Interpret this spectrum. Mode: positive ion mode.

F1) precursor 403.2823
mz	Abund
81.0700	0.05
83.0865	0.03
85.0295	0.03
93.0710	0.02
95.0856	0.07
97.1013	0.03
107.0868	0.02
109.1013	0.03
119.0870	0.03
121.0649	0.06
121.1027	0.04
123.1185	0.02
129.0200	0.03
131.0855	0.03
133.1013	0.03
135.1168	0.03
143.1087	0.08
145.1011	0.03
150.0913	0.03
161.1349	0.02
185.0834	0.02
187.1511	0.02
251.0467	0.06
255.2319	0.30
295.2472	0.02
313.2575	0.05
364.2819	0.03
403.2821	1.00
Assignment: Composition C23H40NaO4+; not identified further. Another ion of the same compound would help confirm this. Retention time: 421 s.
Peak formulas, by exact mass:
- 81.0700 C6H9+
- 83.0865 C6H11+
- 95.0856 C7H11+
- 97.1013 C7H13+
- 109.1013 C8H13+
- 121.0649 C8H9O+
- 131.0855 C10H11+
- 133.1013 C10H13+
- 145.1011 C11H13+
- 255.2319 C16H31O2+ (loss of C7H9NaO2)
- 403.2821 C23H40NaO4+ precursor

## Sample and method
Organisms in the study include: Homo sapiens, Propionibacterium acnes
Mass spectrometer: Q Exactive
Study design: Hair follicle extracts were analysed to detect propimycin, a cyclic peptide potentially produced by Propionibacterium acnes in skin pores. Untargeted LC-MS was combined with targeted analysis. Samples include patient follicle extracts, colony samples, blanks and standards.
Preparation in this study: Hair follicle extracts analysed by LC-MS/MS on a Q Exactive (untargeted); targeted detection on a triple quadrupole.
Sample: material: hair follicle extract
Data set: hair follicles propimycin detection
Keywords: skin, hair follicles, antibiotics, propimycin, cyclic peptide
Repository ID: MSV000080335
